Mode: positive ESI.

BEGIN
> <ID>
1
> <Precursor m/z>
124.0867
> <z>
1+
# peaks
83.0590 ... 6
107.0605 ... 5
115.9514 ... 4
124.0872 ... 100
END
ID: Composition C6H10N3+; not identified further. (p = 1.00). Elutes at 683 s.
Annotated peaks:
  m/z 83.0590 C4H7N2+ (loss of C2H3N)
  m/z 107.0605 C6H7N2+ (loss of NH3)
  m/z 124.0872 precursor

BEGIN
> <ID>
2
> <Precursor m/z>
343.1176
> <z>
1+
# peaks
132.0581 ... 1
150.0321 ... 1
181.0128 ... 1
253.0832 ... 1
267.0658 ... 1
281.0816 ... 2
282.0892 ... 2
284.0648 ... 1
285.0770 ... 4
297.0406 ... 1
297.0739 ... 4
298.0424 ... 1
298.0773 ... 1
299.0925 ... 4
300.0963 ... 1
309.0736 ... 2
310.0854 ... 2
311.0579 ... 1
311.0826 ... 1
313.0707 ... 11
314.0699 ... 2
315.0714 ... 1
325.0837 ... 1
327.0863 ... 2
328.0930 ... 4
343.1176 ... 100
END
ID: Composition C19H19O6+; not identified further. (p = 1.00). Elutes at 319 s.
Annotated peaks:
  m/z 181.0128 C8H5O5+
  m/z 253.0832 C16H13O3+ (loss of C3H6O3)
  m/z 267.0658 C16H11O4+ (loss of C3H8O2)
  m/z 281.0816 C17H13O4+ (loss of C2H6O2)
  m/z 285.0770 C16H13O5+ (loss of C3H6O)
  m/z 297.0739 C17H13O5+ (loss of C2H6O)
  m/z 299.0925 C17H15O5+ (loss of C2H4O)
  m/z 309.0736 C18H13O5+ (loss of CH6O)
  m/z 313.0707 C17H13O6+ (loss of C2H6)
  m/z 327.0863 C18H15O6+ (loss of CH4)
  m/z 343.1176 precursor

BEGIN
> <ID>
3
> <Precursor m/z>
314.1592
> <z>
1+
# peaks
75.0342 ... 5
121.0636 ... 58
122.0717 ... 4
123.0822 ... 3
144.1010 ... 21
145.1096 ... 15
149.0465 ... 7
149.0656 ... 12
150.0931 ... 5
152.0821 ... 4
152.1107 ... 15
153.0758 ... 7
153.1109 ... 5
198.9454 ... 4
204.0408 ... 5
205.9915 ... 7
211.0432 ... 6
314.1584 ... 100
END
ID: Ion C15H24NO6+, likely [M+H]+ of C15H23NO6; structure open. (p = 0.90). Elutes at 19 s.
Candidates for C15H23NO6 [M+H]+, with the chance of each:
  CNCCc1ccc(OC2OC(CO)C(O)C(O)C2O)cc1 (in silico): 0.19
  not listed: 0.81
Annotated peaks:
  m/z 121.0636 C8H9O+
  m/z 144.1010 C7H14NO2+
  m/z 153.0758 C5H13O5+
  m/z 314.1584 precursor

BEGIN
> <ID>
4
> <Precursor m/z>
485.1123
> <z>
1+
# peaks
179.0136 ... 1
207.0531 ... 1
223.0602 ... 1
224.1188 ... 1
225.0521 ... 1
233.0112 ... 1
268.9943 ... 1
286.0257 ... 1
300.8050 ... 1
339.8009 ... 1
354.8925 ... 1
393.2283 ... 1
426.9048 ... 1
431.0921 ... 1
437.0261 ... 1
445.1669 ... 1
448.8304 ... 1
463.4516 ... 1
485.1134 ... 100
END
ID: Composition C23H21F3N2NaO3S+; not identified further. Another ion of the same compound would help confirm this. (p = 0.90). Elutes at 554 s.
Annotated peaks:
  m/z 223.0602 C9H13F2O2S+
  m/z 485.1134 precursor

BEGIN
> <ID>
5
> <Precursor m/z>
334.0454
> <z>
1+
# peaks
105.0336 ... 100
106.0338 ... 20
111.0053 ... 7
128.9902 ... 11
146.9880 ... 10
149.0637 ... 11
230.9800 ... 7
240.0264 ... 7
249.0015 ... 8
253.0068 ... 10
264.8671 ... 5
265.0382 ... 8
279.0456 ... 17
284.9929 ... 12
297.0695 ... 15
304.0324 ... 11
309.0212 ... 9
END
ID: Formula only (level 4): ion C15H10F2N3O2S+; adduct uncertain. Elutes at 85 s.
Annotated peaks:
  m/z 128.9902 C4H2FN2S+
  m/z 304.0324 C14H8F2N3OS+ (loss of CH2O)

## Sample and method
Species: Citrus sinensis
Instrument: maXis 4G
Study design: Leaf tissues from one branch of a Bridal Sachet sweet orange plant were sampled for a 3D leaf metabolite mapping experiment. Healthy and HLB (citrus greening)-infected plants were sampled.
Run details: material: leaf; extract: ethanol (100%)
Study: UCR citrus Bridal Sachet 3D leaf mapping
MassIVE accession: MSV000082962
